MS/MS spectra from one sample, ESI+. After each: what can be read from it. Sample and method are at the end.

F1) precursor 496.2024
strong (>30%): 137.0597 [C8H9O2+] 85.0290 [C4H5O2+]
medium (5-30%): 163.0601 [C6H11O5+] 155.0703 [C8H11O3+] 127.0391 [C6H7O3+] 91.0548 [C7H7+] 145.0495 [C6H9O4+] 69.0343 [C4H5O+] 119.0493 [C8H7O+] 97.0289 [C5H5O2+]
Call: Ion C20H34NO13+, likely [M+NH4]+ of C20H30O13; structure open. Likely class: Organooxygen compounds. Energy setting: 27.5.

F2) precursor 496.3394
strong (>30%): 104.1073 [C5H14NO+] 184.0732 [C5H15NO4P+] 86.0970 [C5H12N+]
medium (5-30%): 124.9999 [C2H6O4P+] 496.3395 [C24H51NO7P+ precursor] 60.0816 [C3H10N+] 478.3290 [C24H49NO6P+ loss of H2O] 71.0737
weak (<5%): 98.9846 57.0707
Call: [M+H]+ of LPC 16:0, C24H50NO7P (rule-based lipid annotation). Energy setting: 27.5.

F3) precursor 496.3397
strong (>30%): 184.0733 [C5H15NO4P+] 86.0970 [C5H12N+]
medium (5-30%): 125.0000 [C2H6O4P+] 60.0816 [C3H10N+]
weak (<5%): 98.9846 71.0737 104.1074
Call: [M+H]+ of LPC 16:0, C24H50NO7P (rule-based lipid annotation). Energy setting: 27.5.

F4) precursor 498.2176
strong (>30%): 153.0909 [C9H13O2+] 125.0962 [C8H13O+] 181.0858 [C10H13O3+] 313.1282
medium (5-30%): 199.0964 [C10H15O4+] 295.1177 107.0860 [C8H11+] 55.0187 [C3H3O+] 285.1329 [C14H21O6+] 93.0704 [C7H9+]
Call: Ion C20H36NO13+, likely [M+NH4]+ of C20H32O13; structure open. Energy setting: 27.5.

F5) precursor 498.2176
strong (>30%): 153.0909 [C9H13O2+] 125.0962 [C8H13O+] 181.0858 [C10H13O3+] 313.1282
medium (5-30%): 199.0964 [C10H15O4+] 295.1177 107.0860 [C8H11+] 55.0187 [C3H3O+] 285.1329 [C14H21O6+] 93.0704 [C7H9+]
Call: Ion C20H36NO13+, likely [M+NH4]+ of C20H32O13; structure open. Energy setting: 27.5.

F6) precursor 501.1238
strong (>30%): 253.0706 [C12H13O6+]
medium (5-30%): 205.0131 223.0236 [C10H7O6+] 220.0365 [C11H8O5+•] 238.0474 [C11H10O6+•]
weak (<5%): 127.0393 [C6H7O3+] 85.0291 109.0287 69.0342 254.0736
Call: Ion formula probably C21H25O14+. Energy setting: 27.5.

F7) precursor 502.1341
strong (>30%): 322.0709 [C18H12NO5+ loss of C6H12O6] 340.0814 [C18H14NO6+ loss of C6H10O5]
medium (5-30%): 279.0527 [C16H9NO4+•] 296.0917 [C17H14NO4+] 250.0497 [C15H8NO3+] 251.0573 264.0648 278.0814 [C17H12NO3+] 294.0762 [C17H12NO4+]
weak (<5%): 281.0678
Call: Ion C24H24NO11+, likely [M+H]+ of C24H23NO11; structure open. Energy setting: 27.5.

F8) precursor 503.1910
strong (>30%): 137.0598 [C8H9O2+] 175.0755 [C11H11O2+]
medium (5-30%): 311.1277 [C19H19O4+ loss of C7H12O6] 161.0598 [C10H9O2+] 323.1277 [C20H19O4+ loss of C6H12O6] 251.1066 [C17H15O2+] 199.0754 [C13H11O2+] 187.0755 [C12H11O2+] 279.1019 [C18H15O3+] 291.1014 [C19H15O3+]
Call: Composition C26H31O10+; not identified further. Energy setting: 27.5.

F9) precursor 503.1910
strong (>30%): 137.0598 [C8H9O2+] 175.0754 [C11H11O2+]
medium (5-30%): 323.1278 [C20H19O4+ loss of C6H12O6] 311.1277 [C19H19O4+ loss of C7H12O6] 85.0291 [C4H5O2+] 199.0756 [C13H11O2+] 161.0597 [C10H9O2+] 291.1014 [C19H15O3+] 231.0806 [C17H11O+] 69.0343 [C4H5O+]
Call: Composition C26H31O10+; not identified further. Energy setting: 27.5.

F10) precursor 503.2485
strong (>30%): 161.1324 [C12H17+] 105.0703 [C8H9+] 81.0705 [C6H9+] 201.1640 [C15H21+] 119.0857 [C9H11+] 95.0862 [C7H11+] 145.1016 [C11H13+]
medium (5-30%): 107.0857 [C8H11+] 93.0703 [C7H9+] 121.1012 [C9H13+]
Call: Composition C24H39O11+; not identified further. Energy setting: 27.5.

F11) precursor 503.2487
strong (>30%): 161.1325 [C12H17+] 219.1743 [C15H23O+] 201.1636 [C15H21+] 105.0703 [C8H9+] 237.1844 [C15H25O2+] 95.0861 [C7H11+] 107.0861 [C8H11+]
medium (5-30%): 81.0705 [C6H9+] 159.1169 [C12H15+] 145.1013 [C11H13+]
Call: Composition C24H39O11+; not identified further. Energy setting: 27.5.

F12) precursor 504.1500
strong (>30%): 342.0970 [C18H16NO6+ loss of C6H10O5] 298.1072 [C17H16NO4+] 296.0916 [C17H14NO4+] 269.0807 [C16H13O4+]
medium (5-30%): 266.0810 [C16H12NO3+] 283.0838 [C16H13NO4+•] 281.0667 [C13H13O7+] 280.0968 [C17H14NO3+] 237.0780
weak (<5%): 238.0854
Call: Composition C24H26NO11+; not identified further. Energy setting: 27.5.

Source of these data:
Organism listed for the study: Liriodendron chinense
MS platform: Q Exactive
Title: Reference metabolome of Liriodendron chinense, several tissues, redundant spectra removed
